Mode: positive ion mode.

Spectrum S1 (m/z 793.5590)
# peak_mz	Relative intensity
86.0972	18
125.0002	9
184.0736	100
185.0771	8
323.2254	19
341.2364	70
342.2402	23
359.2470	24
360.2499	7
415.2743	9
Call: Unassigned. RT = 6.7 min

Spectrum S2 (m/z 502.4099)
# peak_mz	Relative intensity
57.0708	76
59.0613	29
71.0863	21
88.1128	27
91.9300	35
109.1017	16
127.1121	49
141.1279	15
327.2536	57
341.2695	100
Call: Composition C28H56NO6+; not identified further. RT = 9.6 min.
Peak formulas, by exact mass: 341.2695 C20H37O4+; 327.2536 C19H35O4+; 141.1279 C9H17O+; 127.1121 C8H15O+; 109.1017 C8H13+; 71.0863 C5H11+; 57.0708 C4H9+

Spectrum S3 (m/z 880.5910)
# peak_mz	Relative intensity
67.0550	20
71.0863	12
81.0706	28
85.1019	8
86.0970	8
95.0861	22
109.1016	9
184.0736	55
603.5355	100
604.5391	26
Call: phosphatidylinositol; PI 36:2; C45H83O13P; [M+NH4]+. Sum composition; the individual chains are not resolved. RT = 12.3 min.
Peak formulas, by exact mass: 603.5355 C39H71O4+; 109.1016 C8H13+; 95.0861 C7H11+; 85.1019 C6H13+; 81.0706 C6H9+; 71.0863 C5H11+; 67.0550 C5H7+

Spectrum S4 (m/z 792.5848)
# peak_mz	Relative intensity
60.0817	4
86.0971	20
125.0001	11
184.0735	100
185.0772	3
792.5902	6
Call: Lipid PC O-38:6 (C46H82NO7P, [M+H]+); chains and positions are not fixed. RT = 12.6 min.
Peak formulas, by exact mass: 792.5902 C46H83NO7P+ precursor; 125.0001 C2H6O4P+; 86.0971 C5H12N+

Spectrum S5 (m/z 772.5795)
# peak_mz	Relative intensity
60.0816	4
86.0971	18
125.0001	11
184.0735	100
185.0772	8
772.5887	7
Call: Best ion formula, uncertain: C43H83NO8P+. RT = 13.0 min.
Peak formulas, by exact mass: 772.5887 C43H83NO8P+ precursor; 125.0001 C2H6O4P+; 86.0971 C5H12N+

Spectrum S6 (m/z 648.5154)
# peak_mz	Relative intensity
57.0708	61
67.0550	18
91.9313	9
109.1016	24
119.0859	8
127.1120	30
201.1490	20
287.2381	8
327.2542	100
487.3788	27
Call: Best ion formula, uncertain: C39H70NO6+. RT = 13.0 min.
Peak formulas, by exact mass: 487.3788 C31H51O4+; 327.2542 C19H35O4+; 287.2381 C20H31O+; 201.1490 C11H21O3+; 127.1120 C8H15O+; 119.0859 C9H11+; 109.1016 C8H13+; 67.0550 C5H7+; 57.0708 C4H9+

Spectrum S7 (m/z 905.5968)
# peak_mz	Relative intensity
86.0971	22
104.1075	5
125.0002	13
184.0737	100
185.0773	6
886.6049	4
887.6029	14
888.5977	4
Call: Unassigned. RT = 13.2 min

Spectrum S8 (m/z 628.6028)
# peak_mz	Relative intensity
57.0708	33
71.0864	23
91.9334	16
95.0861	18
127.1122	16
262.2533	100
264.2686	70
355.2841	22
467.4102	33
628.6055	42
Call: [M+H-H2O]+ of Cer 42:3;O2, C42H79NO3 (rule-based lipid annotation). RT = 14.2 min.
Peak formulas, by exact mass: 628.6055 C42H78NO2+ precursor; 264.2686 C18H34N+; 262.2533 C18H32N+; 127.1122 C8H15O+; 95.0861 C7H11+; 71.0864 C5H11+; 57.0708 C4H9+

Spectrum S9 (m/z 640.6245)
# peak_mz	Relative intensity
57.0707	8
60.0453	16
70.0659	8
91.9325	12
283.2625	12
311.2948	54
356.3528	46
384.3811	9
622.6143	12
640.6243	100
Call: Best ion formula, uncertain: C40H82NO4+. RT = 14.3 min.
Peak formulas, by exact mass: 640.6243 C40H82NO4+ precursor; 622.6143 C40H80NO3+ (loss of H2O); 356.3528 C22H46NO2+; 311.2948 C20H39O2+; 283.2625 C18H35O2+; 70.0659 C4H8N+; 60.0453 C2H6NO+; 57.0707 C4H9+

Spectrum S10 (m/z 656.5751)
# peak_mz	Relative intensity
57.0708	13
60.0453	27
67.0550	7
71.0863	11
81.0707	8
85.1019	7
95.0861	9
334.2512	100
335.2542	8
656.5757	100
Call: Composition C41H79KNO2+; not identified further. This ion alone may not settle the call. RT = 15.0 min.
Peak formulas, by exact mass: 656.5757 C41H79KNO2+ precursor; 334.2512 C19H37KNO+; 95.0861 C7H11+; 85.1019 C6H13+; 81.0707 C6H9+; 71.0863 C5H11+; 67.0550 C5H7+; 60.0453 C2H6NO+; 57.0708 C4H9+

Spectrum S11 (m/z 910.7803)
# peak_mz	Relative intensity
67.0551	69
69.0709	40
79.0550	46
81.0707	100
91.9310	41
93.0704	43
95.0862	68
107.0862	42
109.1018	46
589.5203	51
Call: Likely formula C58H100O6 ([M+NH4]+, ion C58H104NO6+). RT = 16.2 min.
Peak formulas, by exact mass: 589.5203 C38H69O4+; 109.1018 C8H13+; 107.0862 C8H11+; 95.0862 C7H11+; 93.0704 C7H9+; 81.0707 C6H9+; 79.0550 C6H7+; 69.0709 C5H9+; 67.0551 C5H7+

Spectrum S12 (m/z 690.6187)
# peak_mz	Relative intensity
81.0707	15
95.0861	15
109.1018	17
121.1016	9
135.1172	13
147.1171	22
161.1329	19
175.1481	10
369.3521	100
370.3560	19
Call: Composition C45H81NNaO2+; not identified further. This ion alone may not settle the call. RT = 17.3 min.
Peak formulas, by exact mass: 175.1481 C13H19+; 161.1329 C12H17+; 147.1171 C11H15+; 135.1172 C10H15+; 121.1016 C9H13+; 109.1018 C8H13+; 95.0861 C7H11+; 81.0707 C6H9+

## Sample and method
Organism: Homo sapiens
MS platform: Q-Exactive
Preparation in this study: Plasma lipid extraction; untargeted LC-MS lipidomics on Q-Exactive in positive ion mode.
Material: plasma
Method: positive mode LC-MS, Q-Exactive
Clinical group: early-stage lung cancer
Dataset: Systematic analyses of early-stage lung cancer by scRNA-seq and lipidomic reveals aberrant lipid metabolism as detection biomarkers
